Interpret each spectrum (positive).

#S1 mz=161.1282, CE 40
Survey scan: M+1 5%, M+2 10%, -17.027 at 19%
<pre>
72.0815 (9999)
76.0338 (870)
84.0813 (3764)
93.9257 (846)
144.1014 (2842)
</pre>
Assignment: The ion is C7H17N2O2+. Likely class: Carboxylic acids and derivatives. (p = 1.00). RT 17.7 min.
Peak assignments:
84.0813: C5H10N+ (loss of C2H7NO2)
72.0815: C4H10N+ (loss of C3H7NO2)

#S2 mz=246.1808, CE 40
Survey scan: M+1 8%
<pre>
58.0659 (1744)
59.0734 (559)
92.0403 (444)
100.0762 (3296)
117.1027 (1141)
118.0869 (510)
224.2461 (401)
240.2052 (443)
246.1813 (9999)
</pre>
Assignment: The ion is C11H24N3O3+. Likely class: Carboxylic acids and derivatives. (p = 1.00). RT 18.1 min.
Chance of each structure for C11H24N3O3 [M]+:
C[N+](C)(C)CC(=O)NCCCCC(N)C(=O)O, p=0.22
C[N+](C)(C)CC(=O)NC(CCCCN)C(=O)O (in silico), p=0.12
something else, p=0.66
Peak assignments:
246.1813: precursor
118.0869: C5H12NO2+
117.1027: C5H13N2O+
100.0762: C5H10NO+
58.0659: C3H8N+

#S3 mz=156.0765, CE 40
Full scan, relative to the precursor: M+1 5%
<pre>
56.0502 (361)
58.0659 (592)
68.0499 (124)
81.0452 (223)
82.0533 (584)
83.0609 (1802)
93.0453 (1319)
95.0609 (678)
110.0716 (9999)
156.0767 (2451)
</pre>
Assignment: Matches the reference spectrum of histidine. Formula C6H9N3O2, ion [M+H]+, structure NC(Cc1c[nH]cn1)C(=O)O. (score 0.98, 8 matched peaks). RT 12.2 min.
Peak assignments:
156.0767: precursor
110.0716: C5H8N3+ histidine immonium
95.0609: C5H7N2+ (loss of CH3NO2)
93.0453: C5H5N2+ (loss of CH5NO2)
83.0609: C4H7N2+ (piece *Cc1c[nH]cn1)
81.0452: C4H5N2+ (piece *Cc1c[nH]cn1)
68.0499: C4H6N+ (loss of C2H4N2O2)
56.0502: C3H6N+

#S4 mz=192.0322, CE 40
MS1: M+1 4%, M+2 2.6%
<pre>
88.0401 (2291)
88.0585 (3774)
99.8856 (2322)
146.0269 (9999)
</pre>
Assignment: The ion is C6H10NO4S+. Likely class: Carboxylic acids and derivatives. (p = 0.92). RT 12.2 min.
Chance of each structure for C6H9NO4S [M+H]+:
2-methyl-1,3-thiazolidine-2,4-dicarboxylic acid, CC1(C(=O)O)NC(C(=O)O)CS1, p=0.22
thiomorpholine-3,5-dicarboxylic acid, O=C(O)C1CSCC(C(=O)O)N1, p=0.06
something else, p=0.72
Peak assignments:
146.0269: C5H8NO2S+ (loss of CH2O2)
88.0401: C3H6NO2+

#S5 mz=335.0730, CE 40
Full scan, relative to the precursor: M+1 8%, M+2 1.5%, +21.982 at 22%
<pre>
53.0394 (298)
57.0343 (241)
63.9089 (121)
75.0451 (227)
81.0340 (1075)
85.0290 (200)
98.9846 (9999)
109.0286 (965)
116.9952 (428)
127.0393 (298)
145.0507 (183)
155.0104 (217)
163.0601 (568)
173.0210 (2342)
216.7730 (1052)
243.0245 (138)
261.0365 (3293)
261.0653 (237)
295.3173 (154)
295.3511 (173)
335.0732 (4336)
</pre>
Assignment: C9H20O11P+; most likely C9H19O11P as [M+H]+. No structure assigned. Likely class: Glycerophospholipids. (p = 0.99). RT 12.6 min.
Chance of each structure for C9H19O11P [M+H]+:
Glycerylphosphoinositol, O=P(O)(OCC(O)CO)OC1C(O)C(O)C(O)C(O)C1O, p=0.39
O=P(O)(OCC(O)CO)OC1OC(CO)C(O)C(O)C1O, p=0.04
O=P(O)(OC(CO)CO)OC1C(O)C(O)C(O)C(O)C1O (in silico), p=0.03
something else, p=0.54
Peak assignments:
335.0732: precursor
173.0210: C3H10O6P+
163.0601: C6H11O5+
109.0286: C6H5O2+
98.9846: H4O4P+
81.0340: C5H5O+

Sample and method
Mass spectrometer: Thermo Q Exactive Orbitrap
Run type: medium control
Material: DMEM with 10% fetal bovine serum
Run details: chromatography: HILIC; SeQuant ZIC-pHILIC 5um polymer, 150x2.1mm; group: VEH
Data set: Identifying a tryptophan derivative in hydrogen peroxide-treated cell culture medium
Accession: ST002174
